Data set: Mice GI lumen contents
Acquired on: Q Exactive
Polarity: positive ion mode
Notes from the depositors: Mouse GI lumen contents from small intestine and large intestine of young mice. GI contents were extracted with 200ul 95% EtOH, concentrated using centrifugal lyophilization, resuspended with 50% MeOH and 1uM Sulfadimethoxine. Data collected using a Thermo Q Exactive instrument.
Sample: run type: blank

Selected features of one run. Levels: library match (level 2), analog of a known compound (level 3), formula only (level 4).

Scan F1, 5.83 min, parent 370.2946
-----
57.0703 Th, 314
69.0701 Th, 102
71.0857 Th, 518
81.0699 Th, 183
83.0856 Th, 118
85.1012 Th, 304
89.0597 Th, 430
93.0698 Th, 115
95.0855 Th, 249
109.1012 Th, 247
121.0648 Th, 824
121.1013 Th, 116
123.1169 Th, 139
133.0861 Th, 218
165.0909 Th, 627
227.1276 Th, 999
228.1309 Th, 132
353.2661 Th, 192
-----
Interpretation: Likely formula C21H36O4 ([M+NH4]+, ion C21H40NO4+). Likely class: Phenol ethers.
Possible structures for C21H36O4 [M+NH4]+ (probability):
  CCCCCCC(C)(C)c1ccc(OCCOCCOCCO)cc1 (0.30)
  other (0.70)
Peaks:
  57.0703: C4H9+
  69.0701: C5H9+
  71.0857: C5H11+
  81.0699: C6H9+
  83.0856: C6H11+
  85.1012: C6H13+
  93.0698: C7H9+
  95.0855: C7H11+
  109.1012: C8H13+
  121.0648: C8H9O+
  165.0909: C10H13O2+
  227.1276: C12H19O4+

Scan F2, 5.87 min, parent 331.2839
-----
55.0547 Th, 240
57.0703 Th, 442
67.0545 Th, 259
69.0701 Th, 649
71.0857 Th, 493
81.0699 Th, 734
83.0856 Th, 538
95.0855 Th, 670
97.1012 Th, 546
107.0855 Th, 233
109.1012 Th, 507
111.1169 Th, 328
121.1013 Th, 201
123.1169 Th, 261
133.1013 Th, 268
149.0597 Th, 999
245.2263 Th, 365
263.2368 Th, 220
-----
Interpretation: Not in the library, but it fragments like Methyl 12-hydroxyoctadecanoate (CCCCCCC(O)CCCCCCCCCCC(=O)OC) offset by +15.9949 = +O. 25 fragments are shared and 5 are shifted. Formula C19H38O4, [M+H]+. The scaffold is a hypothesis.
Peaks:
  55.0547: C4H7+
  57.0703: C4H9+
  67.0545: C5H7+
  69.0701: C5H9+
  71.0857: C5H11+
  81.0699: C6H9+
  83.0856: C6H11+
  95.0855: C7H11+
  97.1012: C7H13+
  107.0855: C8H11+
  109.1012: C8H13+
  111.1169: C8H15+
  263.2368: C18H31O+ (CH8O3 lost)

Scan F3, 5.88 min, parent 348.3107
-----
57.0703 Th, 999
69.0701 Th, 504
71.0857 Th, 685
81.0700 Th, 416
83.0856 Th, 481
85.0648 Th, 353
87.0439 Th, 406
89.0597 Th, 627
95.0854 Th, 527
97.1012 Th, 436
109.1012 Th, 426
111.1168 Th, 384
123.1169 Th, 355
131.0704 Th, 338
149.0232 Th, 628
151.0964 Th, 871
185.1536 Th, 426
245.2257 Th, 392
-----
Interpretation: Likely formula C19H38O4 ([M+NH4]+, ion C19H42NO4+).
Peaks:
  57.0703: C4H9+
  69.0701: C5H9+
  71.0857: C5H11+
  81.0700: C6H9+
  83.0856: C6H11+
  85.0648: C5H9O+
  87.0439: C4H7O2+
  95.0854: C7H11+
  97.1012: C7H13+
  109.1012: C8H13+
  111.1168: C8H15+
  131.0704: C6H11O3+
  151.0964: C6H15O4+
  185.1536: C11H21O2+
  245.2257: C18H29+

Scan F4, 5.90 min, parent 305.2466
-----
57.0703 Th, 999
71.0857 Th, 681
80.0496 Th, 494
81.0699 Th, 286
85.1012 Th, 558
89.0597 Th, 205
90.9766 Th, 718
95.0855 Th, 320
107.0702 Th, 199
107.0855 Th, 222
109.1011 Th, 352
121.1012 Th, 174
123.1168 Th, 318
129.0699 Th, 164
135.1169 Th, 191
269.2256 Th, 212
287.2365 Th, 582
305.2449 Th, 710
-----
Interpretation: Likely formula C20H32O2 ([M+H]+, ion C20H33O2+).
Peaks:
  57.0703: C4H9+
  71.0857: C5H11+
  81.0699: C6H9+
  85.1012: C6H13+
  95.0855: C7H11+
  107.0855: C8H11+
  109.1011: C8H13+
  129.0699: C10H9+
  135.1169: C10H15+
  269.2256: C20H29+ (2 H2O lost)
  287.2365: C20H31O+ (H2O lost)
  305.2449: precursor

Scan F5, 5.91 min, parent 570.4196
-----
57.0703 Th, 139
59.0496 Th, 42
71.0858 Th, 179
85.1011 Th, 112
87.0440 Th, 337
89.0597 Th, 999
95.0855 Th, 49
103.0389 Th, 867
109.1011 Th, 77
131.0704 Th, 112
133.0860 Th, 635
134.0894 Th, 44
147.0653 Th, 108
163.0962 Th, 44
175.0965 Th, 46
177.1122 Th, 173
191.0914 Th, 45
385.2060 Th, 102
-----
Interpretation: Likely formula C28H56O10 ([M+NH4]+, ion C28H60NO10+). Likely class: Carboxylic acids and derivatives.
Possible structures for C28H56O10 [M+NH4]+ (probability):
  CCCCCCCCCCCCOC(=O)COCCOCCOCCOCCOCCOCCOCCO (in silico) (0.12)
  CCCCCCCCCCCCOCCOCCOCCOCCOCCOCCOCCOCC(=O)O (0.05)
  other (0.83)
Peaks:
  57.0703: C4H9+
  59.0496: C3H7O+
  71.0858: C5H11+
  85.1011: C6H13+
  87.0440: C4H7O2+
  89.0597: C4H9O2+
  95.0855: C7H11+
  103.0389: C4H7O3+
  109.1011: C8H13+
  131.0704: C6H11O3+
  133.0860: C6H13O3+
  147.0653: C6H11O4+
  163.0962: C7H15O4+
  175.0965: C8H15O4+
  177.1122: C8H17O4+
  191.0914: C8H15O5+
  385.2060: C16H33O10+

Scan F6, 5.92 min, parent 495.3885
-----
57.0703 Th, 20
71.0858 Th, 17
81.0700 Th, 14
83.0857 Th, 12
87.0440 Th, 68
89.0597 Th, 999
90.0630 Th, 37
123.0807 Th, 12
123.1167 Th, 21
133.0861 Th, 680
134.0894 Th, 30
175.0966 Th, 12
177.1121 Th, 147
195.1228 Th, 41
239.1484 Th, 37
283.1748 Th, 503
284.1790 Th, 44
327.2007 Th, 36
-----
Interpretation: Likely formula C26H54O8 ([M+H]+, ion C26H55O8+). Likely class: Organooxygen compounds.
Possible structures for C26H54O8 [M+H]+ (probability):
  Dodecylheptaglycol, CCCCCCCCCCCCOCCOCCOCCOCCOCCOCCOCCO (0.45)
  CCCCCCCC(CCCC)OCCOCCOCCOCCOCCOCCOCCO (0.04)
  CCCCCCCCCCC(C)OCCOCCOCCOCCOCCOCCOCCO (in silico) (0.03)
  other (0.48)
Peaks:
  87.0440: C4H7O2+
  89.0597: C4H9O2+
  133.0861: C6H13O3+
  177.1121: C8H17O4+
  195.1228: C8H19O5+
  283.1748: C12H27O7+

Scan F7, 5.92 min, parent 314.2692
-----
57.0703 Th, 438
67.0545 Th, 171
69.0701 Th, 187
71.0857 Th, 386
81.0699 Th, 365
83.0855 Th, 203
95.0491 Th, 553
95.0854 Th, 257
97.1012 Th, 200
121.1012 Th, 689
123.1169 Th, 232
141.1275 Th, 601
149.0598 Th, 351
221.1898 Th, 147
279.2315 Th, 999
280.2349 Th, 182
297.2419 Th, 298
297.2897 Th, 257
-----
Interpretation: Composition C18H36NO3+; not identified further.
Peaks:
  57.0703: C4H9+
  67.0545: C5H7+
  69.0701: C5H9+
  71.0857: C5H11+
  81.0699: C6H9+
  83.0855: C6H11+
  95.0491: C6H7O+
  95.0854: C7H11+
  97.1012: C7H13+
  141.1275: C9H17O+
  221.1898: C15H25O+ (C3H11NO2 lost)
  279.2315: C18H31O2+ (H2O + NH3 lost)
  297.2419: C18H33O3+ (NH3 lost)

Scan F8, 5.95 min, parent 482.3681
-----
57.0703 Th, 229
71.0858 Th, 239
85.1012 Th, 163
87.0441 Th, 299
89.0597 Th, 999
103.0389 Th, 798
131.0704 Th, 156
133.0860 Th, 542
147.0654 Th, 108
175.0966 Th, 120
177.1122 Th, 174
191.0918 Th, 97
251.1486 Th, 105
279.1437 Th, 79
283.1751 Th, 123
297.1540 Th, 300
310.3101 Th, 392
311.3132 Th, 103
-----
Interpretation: Likely formula C24H48O8 ([M+NH4]+, ion C24H52NO8+). Likely class: Carboxylic acids and derivatives.
Peaks:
  57.0703: C4H9+
  71.0858: C5H11+
  85.1012: C6H13+
  87.0441: C4H7O2+
  89.0597: C4H9O2+
  103.0389: C4H7O3+
  131.0704: C6H11O3+
  133.0860: C6H13O3+
  147.0654: C6H11O4+
  175.0966: C8H15O4+
  177.1122: C8H17O4+
  191.0918: C8H15O5+
  251.1486: C11H23O6+
  283.1751: C12H27O7+
  297.1540: C12H25O8+

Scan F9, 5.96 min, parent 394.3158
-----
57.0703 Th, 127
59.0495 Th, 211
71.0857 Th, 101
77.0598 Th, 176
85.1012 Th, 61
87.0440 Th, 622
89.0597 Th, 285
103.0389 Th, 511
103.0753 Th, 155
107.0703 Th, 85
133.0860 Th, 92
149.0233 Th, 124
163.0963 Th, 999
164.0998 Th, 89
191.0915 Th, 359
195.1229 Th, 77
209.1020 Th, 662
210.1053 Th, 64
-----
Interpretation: Likely formula C20H40O6 ([M+NH4]+, ion C20H44NO6+).
Possible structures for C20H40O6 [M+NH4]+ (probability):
  CCCCCCCCCCCCOC(=O)COCCOCCOCCO (in silico) (0.10)
  2-[2-[2-(2-dodecoxyethoxy)ethoxy]ethoxy]acetic acid, CCCCCCCCCCCCOCCOCCOCCOCC(=O)O (0.04)
  other (0.86)
Peaks:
  57.0703: C4H9+
  59.0495: C3H7O+
  71.0857: C5H11+
  77.0598: C3H9O2+
  85.1012: C6H13+
  87.0440: C4H7O2+
  89.0597: C4H9O2+
  103.0389: C4H7O3+
  103.0753: C5H11O2+
  107.0703: C4H11O3+
  133.0860: C6H13O3+
  163.0963: C7H15O4+
  191.0915: C8H15O5+
  195.1229: C8H19O5+
  209.1020: C8H17O6+

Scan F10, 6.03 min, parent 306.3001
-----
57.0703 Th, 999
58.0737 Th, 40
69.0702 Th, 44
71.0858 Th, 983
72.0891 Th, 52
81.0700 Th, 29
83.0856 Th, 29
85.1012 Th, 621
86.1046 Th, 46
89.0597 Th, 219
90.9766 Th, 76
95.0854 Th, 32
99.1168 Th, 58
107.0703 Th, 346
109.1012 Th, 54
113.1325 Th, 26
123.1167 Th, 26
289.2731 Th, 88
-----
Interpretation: Likely formula C17H36O3 ([M+NH4]+, ion C17H40NO3+). Likely class: Organooxygen compounds.
Possible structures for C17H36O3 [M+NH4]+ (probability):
  2-(2-tridecoxyethoxy)ethanol, CCCCCCCCCCCCCOCCOCCO (0.16)
  other (0.84)
Peaks:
  57.0703: C4H9+
  69.0702: C5H9+
  71.0858: C5H11+
  85.1012: C6H13+
  99.1168: C7H15+
  107.0703: C4H11O3+
  109.1012: C8H13+
  289.2731: C17H37O3+ (NH3 lost)

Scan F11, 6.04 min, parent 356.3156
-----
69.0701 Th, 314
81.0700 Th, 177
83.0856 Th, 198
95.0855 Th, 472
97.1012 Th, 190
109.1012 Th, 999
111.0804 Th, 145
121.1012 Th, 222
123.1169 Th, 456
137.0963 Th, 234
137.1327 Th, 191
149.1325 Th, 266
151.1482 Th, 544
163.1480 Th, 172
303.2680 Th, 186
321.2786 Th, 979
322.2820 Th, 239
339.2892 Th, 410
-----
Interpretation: Likely formula C21H38O3 ([M+NH4]+, ion C21H42NO3+).
Peaks:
  69.0701: C5H9+
  81.0700: C6H9+
  83.0856: C6H11+
  95.0855: C7H11+
  97.1012: C7H13+
  109.1012: C8H13+
  111.0804: C7H11O+
  137.0963: C9H13O+
  137.1327: C10H17+
  149.1325: C11H17+
  151.1482: C11H19+
  163.1480: C12H19+
  303.2680: C21H35O+ (2 H2O + NH3 lost)
  321.2786: C21H37O2+ (H2O + NH3 lost)
  339.2892: C21H39O3+ (NH3 lost)

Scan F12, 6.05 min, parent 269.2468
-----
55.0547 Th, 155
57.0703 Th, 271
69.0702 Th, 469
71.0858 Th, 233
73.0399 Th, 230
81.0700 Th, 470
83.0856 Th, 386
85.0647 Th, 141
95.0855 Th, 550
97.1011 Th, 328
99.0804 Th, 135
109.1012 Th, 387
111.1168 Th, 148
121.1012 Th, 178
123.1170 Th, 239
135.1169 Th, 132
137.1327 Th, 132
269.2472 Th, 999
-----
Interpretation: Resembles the [M+H]+ spectrum of FA 18:1 (m/z 283.2632); the precursor differs by -CH2. (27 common, 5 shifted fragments) Likely C17H32O2, observed as [M+H]+. Most simply one CH2 fewer (demethylated form or lower homolog), position undetermined. The formula is firmer than the structure.
Peaks:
  55.0547: C4H7+
  57.0703: C4H9+
  69.0702: C5H9+
  71.0858: C5H11+
  81.0700: C6H9+
  83.0856: C6H11+
  85.0647: C5H9O+
  95.0855: C7H11+
  97.1011: C7H13+
  99.0804: C6H11O+
  109.1012: C8H13+
  111.1168: C8H15+
  135.1169: C10H15+
  137.1327: C10H17+
  269.2472: precursor

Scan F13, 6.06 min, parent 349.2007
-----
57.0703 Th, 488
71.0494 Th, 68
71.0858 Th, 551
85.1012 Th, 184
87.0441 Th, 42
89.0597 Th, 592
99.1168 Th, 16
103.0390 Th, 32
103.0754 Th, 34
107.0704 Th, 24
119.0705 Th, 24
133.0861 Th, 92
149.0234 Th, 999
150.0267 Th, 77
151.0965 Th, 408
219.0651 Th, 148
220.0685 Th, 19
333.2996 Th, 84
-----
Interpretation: Likely formula C20H28O5 ([M+H]+, ion C20H29O5+). Likely class: Benzene and substituted derivatives.
Peaks:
  57.0703: C4H9+
  71.0494: C4H7O+
  71.0858: C5H11+
  85.1012: C6H13+
  87.0441: C4H7O2+
  149.0234: C8H5O3+
  151.0965: C6H15O4+
  219.0651: C12H11O4+

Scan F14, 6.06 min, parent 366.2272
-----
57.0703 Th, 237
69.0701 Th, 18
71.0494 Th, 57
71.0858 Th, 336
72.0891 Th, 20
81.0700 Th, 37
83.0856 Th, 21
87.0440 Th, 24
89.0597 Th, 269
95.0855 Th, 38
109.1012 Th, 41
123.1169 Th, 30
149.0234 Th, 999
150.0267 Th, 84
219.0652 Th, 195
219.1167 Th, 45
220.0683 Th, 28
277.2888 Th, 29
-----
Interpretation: Likely formula C20H28O5 ([M+NH4]+, ion C20H32NO5+). Likely class: Benzene and substituted derivatives.
Peaks:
  57.0703: C4H9+
  71.0494: C4H7O+
  71.0858: C5H11+
  109.1012: C8H13+
  149.0234: C8H5O3+
  219.1167: C17H15+

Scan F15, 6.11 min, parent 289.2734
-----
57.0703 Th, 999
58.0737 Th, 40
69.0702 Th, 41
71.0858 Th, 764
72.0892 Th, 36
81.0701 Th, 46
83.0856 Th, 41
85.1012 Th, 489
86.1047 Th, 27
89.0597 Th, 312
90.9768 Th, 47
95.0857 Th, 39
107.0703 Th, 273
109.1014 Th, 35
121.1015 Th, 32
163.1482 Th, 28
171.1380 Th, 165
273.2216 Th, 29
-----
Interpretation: Likely formula C17H36O3 ([M+H]+, ion C17H37O3+). Likely class: Organooxygen compounds.
Possible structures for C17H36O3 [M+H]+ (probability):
  2-(2-tridecoxyethoxy)ethanol, CCCCCCCCCCCCCOCCOCCO (0.24)
  2-[2-(11-methyldodecoxy)ethoxy]ethanol, CC(C)CCCCCCCCCCOCCOCCO (0.03)
  other (0.73)
Peaks:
  57.0703: C4H9+
  69.0702: C5H9+
  71.0858: C5H11+
  81.0701: C6H9+
  83.0856: C6H11+
  85.1012: C6H13+
  107.0703: C4H11O3+

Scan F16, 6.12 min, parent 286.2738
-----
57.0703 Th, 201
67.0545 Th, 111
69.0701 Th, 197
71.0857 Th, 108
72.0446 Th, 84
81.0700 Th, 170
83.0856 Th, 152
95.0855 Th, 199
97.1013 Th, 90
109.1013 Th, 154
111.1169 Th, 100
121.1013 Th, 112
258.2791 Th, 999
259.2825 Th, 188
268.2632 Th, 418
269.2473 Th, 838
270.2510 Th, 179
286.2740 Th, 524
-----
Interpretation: Likely formula C17H35NO2 ([M+H]+, ion C17H36NO2+).
Peaks:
  57.0703: C4H9+
  67.0545: C5H7+
  69.0701: C5H9+
  71.0857: C5H11+
  72.0446: C3H6NO+
  81.0700: C6H9+
  83.0856: C6H11+
  95.0855: C7H11+
  97.1013: C7H13+
  109.1013: C8H13+
  111.1169: C8H15+
  258.2791: C16H36NO+ (CO lost)
  268.2632: C17H34NO+ (H2O lost)
  269.2473: C17H33O2+ (NH3 lost)
  286.2740: precursor

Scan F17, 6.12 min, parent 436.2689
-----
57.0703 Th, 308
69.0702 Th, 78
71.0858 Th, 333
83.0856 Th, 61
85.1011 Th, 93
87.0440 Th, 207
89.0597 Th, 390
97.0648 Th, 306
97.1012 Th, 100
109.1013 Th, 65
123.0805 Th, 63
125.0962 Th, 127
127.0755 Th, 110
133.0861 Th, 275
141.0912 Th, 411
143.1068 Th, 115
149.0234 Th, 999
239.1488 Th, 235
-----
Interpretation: Best ion formula, uncertain: C24H38NO6+.
Peaks:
  57.0703: C4H9+
  69.0702: C5H9+
  71.0858: C5H11+
  83.0856: C6H11+
  85.1011: C6H13+
  87.0440: C4H7O2+
  97.0648: C6H9O+
  97.1012: C7H13+
  109.1013: C8H13+
  123.0805: C8H11O+
  125.0962: C8H13O+
  127.0755: C7H11O2+
  141.0912: C8H13O2+
  143.1068: C8H15O2+
  149.0234: C8H5O3+
  239.1488: C10H23O6+

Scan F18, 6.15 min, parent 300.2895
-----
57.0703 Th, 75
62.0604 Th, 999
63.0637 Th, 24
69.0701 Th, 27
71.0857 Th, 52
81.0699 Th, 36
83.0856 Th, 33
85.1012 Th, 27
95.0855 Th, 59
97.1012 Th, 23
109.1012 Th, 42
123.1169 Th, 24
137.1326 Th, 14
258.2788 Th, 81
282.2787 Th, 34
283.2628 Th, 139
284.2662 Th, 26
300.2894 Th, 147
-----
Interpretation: Neutral formula C18H37NO2 ([M+H]+); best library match Palmitoylethanolamide, SMILES C(CO)NC(=O)CCCCCCCCCCCCCCC. Chain, branch and double-bond positions are not determined. (Carboximidic acids and derivatives).
Peaks:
  57.0703: C4H9+
  62.0604: C2H8NO+
  69.0701: C5H9+
  71.0857: C5H11+
  81.0699: C6H9+
  83.0856: C6H11+
  85.1012: C6H13+
  95.0855: C7H11+
  97.1012: C7H13+
  109.1012: C8H13+
  282.2787: C18H36NO+ (H2O lost)
  283.2628: C18H35O2+ (NH3 lost)
  300.2894: precursor

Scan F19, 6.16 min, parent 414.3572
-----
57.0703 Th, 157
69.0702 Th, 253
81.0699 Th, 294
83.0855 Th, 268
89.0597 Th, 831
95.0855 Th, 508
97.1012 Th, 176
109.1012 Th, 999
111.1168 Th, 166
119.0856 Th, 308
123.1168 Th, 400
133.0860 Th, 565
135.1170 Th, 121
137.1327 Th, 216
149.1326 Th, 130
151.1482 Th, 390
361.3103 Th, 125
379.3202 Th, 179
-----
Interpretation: Likely formula C24H44O4 ([M+NH4]+, ion C24H48NO4+).
Peaks:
  57.0703: C4H9+
  69.0702: C5H9+
  81.0699: C6H9+
  83.0855: C6H11+
  95.0855: C7H11+
  97.1012: C7H13+
  109.1012: C8H13+
  111.1168: C8H15+
  119.0856: C9H11+
  135.1170: C10H15+
  137.1327: C10H17+
  149.1326: C11H17+
  151.1482: C11H19+
  361.3103: C24H41O2+ (2 H2O + NH3 lost)
  379.3202: C24H43O3+ (H2O + NH3 lost)

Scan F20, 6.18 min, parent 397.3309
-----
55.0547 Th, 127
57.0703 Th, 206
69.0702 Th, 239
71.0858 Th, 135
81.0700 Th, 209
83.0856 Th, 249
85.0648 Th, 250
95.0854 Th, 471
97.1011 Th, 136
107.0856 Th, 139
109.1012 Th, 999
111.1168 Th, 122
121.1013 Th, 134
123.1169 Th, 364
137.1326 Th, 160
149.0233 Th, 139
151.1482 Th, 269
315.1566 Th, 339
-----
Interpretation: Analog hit: FA 22:1 | [M+H]+ | delta +58.0055 | +C2H2O2. 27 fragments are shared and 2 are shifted. Likely C24H44O4, observed as [M+H]+. The scaffold is a hypothesis.
Peaks:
  55.0547: C4H7+
  57.0703: C4H9+
  69.0702: C5H9+
  71.0858: C5H11+
  81.0700: C6H9+
  83.0856: C6H11+
  85.0648: C5H9O+
  95.0854: C7H11+
  97.1011: C7H13+
  107.0856: C8H11+
  109.1012: C8H13+
  111.1168: C8H15+
  137.1326: C10H17+
  151.1482: C11H19+

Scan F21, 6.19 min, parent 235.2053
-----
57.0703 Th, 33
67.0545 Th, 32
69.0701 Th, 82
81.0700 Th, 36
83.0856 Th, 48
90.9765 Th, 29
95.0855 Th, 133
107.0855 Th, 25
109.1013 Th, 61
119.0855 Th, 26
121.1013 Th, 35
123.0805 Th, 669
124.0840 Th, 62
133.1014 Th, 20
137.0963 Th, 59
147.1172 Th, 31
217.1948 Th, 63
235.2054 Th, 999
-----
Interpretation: Composition C16H27O+; not identified further.
Peaks:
  57.0703: C4H9+
  67.0545: C5H7+
  69.0701: C5H9+
  81.0700: C6H9+
  83.0856: C6H11+
  95.0855: C7H11+
  109.1013: C8H13+
  123.0805: C8H11O+
  137.0963: C9H13O+ (C7H14 lost)
  147.1172: C11H15+ (C5H12O lost)
  217.1948: C16H25+ (H2O lost)
  235.2054: precursor

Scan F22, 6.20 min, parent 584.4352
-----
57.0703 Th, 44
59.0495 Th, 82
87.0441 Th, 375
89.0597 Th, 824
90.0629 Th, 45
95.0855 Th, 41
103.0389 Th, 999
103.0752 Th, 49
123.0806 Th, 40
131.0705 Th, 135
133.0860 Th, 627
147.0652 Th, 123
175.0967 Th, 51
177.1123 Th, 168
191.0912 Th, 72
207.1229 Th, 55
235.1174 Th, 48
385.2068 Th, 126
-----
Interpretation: Likely formula C29H58O10 ([M+NH4]+, ion C29H62NO10+). Likely class: Carboxylic acids and derivatives.
Possible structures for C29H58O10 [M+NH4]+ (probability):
  CCCCCCCCCCCCCOCCOCCOCCOCCOCCOCCOCCOCC(=O)O (0.24)
  other (0.76)
Peaks:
  57.0703: C4H9+
  59.0495: C3H7O+
  87.0441: C4H7O2+
  89.0597: C4H9O2+
  95.0855: C7H11+
  103.0389: C4H7O3+
  103.0752: C5H11O2+
  131.0705: C6H11O3+
  133.0860: C6H13O3+
  147.0652: C6H11O4+
  175.0967: C8H15O4+
  177.1123: C8H17O4+
  191.0912: C8H15O5+
  207.1229: C9H19O5+
  235.1174: C10H19O6+
  385.2068: C16H33O10+

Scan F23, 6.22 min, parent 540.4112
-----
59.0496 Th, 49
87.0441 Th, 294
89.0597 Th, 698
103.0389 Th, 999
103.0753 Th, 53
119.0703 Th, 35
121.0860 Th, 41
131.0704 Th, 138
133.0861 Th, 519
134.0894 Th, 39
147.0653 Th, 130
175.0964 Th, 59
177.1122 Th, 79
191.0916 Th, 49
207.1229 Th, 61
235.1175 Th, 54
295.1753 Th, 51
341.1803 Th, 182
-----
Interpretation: Likely formula C27H54O9 ([M+NH4]+, ion C27H58NO9+). Likely class: Carboxylic acids and derivatives.
Possible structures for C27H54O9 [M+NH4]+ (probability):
  CCCCCCCCCCCCCOCCOCCOCCOCCOCCOCCOCC(=O)O (0.13)
  other (0.87)
Peaks:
  59.0496: C3H7O+
  87.0441: C4H7O2+
  89.0597: C4H9O2+
  103.0389: C4H7O3+
  103.0753: C5H11O2+
  131.0704: C6H11O3+
  133.0861: C6H13O3+
  147.0653: C6H11O4+
  175.0964: C8H15O4+
  177.1122: C8H17O4+
  191.0916: C8H15O5+
  207.1229: C9H19O5+
  235.1175: C10H19O6+
  295.1753: C13H27O7+
  341.1803: C14H29O9+

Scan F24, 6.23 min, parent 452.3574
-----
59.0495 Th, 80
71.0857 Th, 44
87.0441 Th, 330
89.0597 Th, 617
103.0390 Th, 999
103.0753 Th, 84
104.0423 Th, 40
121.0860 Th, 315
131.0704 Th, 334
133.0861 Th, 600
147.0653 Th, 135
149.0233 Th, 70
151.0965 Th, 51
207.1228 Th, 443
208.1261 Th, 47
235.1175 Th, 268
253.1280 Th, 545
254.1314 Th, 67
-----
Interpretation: Likely formula C23H46O7 ([M+NH4]+, ion C23H50NO7+). Likely class: Carboxylic acids and derivatives.
Possible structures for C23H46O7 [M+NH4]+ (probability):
  CCCCCCCCCCCCCOCCOCCOCCOCCOCC(=O)O (0.30)
  CCCCCCCCCCCCCOC(=O)COCCOCCOCCOCCO (0.18)
  other (0.52)
Peaks:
  59.0495: C3H7O+
  71.0857: C5H11+
  87.0441: C4H7O2+
  89.0597: C4H9O2+
  103.0390: C4H7O3+
  103.0753: C5H11O2+
  131.0704: C6H11O3+
  133.0861: C6H13O3+
  147.0653: C6H11O4+
  151.0965: C6H15O4+
  207.1228: C9H19O5+
  235.1175: C10H19O6+
  253.1280: C10H21O7+

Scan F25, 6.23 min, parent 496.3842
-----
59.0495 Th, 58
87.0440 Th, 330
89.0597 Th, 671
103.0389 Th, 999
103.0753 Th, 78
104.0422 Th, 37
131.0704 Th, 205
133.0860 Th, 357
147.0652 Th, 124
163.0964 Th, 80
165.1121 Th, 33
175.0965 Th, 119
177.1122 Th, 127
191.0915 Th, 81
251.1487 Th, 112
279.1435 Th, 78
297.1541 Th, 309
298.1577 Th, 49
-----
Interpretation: Likely formula C25H50O8 ([M+NH4]+, ion C25H54NO8+). Likely class: Carboxylic acids and derivatives.
Possible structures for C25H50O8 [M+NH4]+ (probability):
  CCCCCCCCCCCCCOCCOCCOCCOCCOCCOCC(=O)O (0.07)
  CCCCCCCCCCCCCOC(=O)COCCOCCOCCOCCOCCO (in silico) (0.03)
  other (0.90)
Peaks:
  59.0495: C3H7O+
  87.0440: C4H7O2+
  89.0597: C4H9O2+
  103.0389: C4H7O3+
  103.0753: C5H11O2+
  131.0704: C6H11O3+
  133.0860: C6H13O3+
  147.0652: C6H11O4+
  163.0964: C7H15O4+
  175.0965: C8H15O4+
  177.1122: C8H17O4+
  191.0915: C8H15O5+
  251.1487: C11H23O6+
  297.1541: C12H25O8+

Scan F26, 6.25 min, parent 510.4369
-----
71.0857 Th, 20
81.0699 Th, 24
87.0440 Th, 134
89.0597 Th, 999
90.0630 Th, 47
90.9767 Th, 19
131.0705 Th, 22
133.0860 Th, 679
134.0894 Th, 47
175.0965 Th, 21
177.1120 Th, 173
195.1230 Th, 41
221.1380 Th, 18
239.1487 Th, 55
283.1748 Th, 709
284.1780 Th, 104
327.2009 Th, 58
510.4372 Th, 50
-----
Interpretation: Likely formula C27H56O7 ([M+NH4]+, ion C27H60NO7+).
Possible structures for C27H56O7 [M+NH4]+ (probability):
  CCCCCCCCCCCCCCCOCCOCCOCCOCCOCCOCCO (0.36)
  CCCCCCCCCCCCCC(C)OCCOCCOCCOCCOCCOCCO (in silico) (0.07)
  other (0.57)
Peaks:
  87.0440: C4H7O2+
  195.1230: C8H19O5+
  239.1487: C10H23O6+
  283.1748: C12H27O7+
  510.4372: precursor

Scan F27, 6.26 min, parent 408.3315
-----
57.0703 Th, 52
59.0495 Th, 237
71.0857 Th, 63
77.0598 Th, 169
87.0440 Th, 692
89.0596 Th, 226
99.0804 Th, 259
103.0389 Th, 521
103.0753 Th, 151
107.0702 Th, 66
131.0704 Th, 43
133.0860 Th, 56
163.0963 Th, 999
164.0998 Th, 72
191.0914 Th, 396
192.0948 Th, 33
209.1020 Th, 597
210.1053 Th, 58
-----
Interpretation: Likely formula C21H42O6 ([M+NH4]+, ion C21H46NO6+).
Possible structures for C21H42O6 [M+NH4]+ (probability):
  2-[2-[2-(2-tridecoxyethoxy)ethoxy]ethoxy]acetic acid, CCCCCCCCCCCCCOCCOCCOCCOCC(=O)O (0.30)
  other (0.70)
Peaks:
  57.0703: C4H9+
  59.0495: C3H7O+
  71.0857: C5H11+
  77.0598: C3H9O2+
  87.0440: C4H7O2+
  99.0804: C6H11O+
  103.0389: C4H7O3+
  103.0753: C5H11O2+
  107.0702: C4H11O3+
  131.0704: C6H11O3+
  163.0963: C7H15O4+
  191.0914: C8H15O5+
  209.1020: C8H17O6+

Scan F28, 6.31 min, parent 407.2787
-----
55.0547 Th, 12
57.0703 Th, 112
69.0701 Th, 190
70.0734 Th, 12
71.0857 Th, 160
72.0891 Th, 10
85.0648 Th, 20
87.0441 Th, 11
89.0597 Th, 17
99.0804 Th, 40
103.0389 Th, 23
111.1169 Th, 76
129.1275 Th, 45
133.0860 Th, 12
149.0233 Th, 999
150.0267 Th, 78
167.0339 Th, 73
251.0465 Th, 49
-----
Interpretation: Likely formula C24H38O5 ([M+H]+, ion C24H39O5+). Likely class: Benzene and substituted derivatives.
Peaks:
  57.0703: C4H9+
  69.0701: C5H9+
  71.0857: C5H11+
  99.0804: C6H11O+
  111.1169: C8H15+
  129.1275: C8H17O+
  149.0233: C8H5O3+
  167.0339: C8H7O4+

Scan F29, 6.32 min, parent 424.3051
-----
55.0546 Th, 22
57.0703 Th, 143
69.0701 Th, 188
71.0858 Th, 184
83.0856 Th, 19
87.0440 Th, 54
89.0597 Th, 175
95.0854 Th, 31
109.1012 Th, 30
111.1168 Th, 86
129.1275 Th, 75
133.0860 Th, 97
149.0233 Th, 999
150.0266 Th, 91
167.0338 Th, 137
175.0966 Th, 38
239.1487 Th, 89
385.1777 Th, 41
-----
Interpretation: Likely formula C24H38O5 ([M+NH4]+, ion C24H42NO5+). Likely class: Benzene and substituted derivatives.
Peaks:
  57.0703: C4H9+
  69.0701: C5H9+
  71.0858: C5H11+
  87.0440: C4H7O2+
  111.1168: C8H15+
  129.1275: C8H17O+
  149.0233: C8H5O3+
  167.0338: C8H7O4+
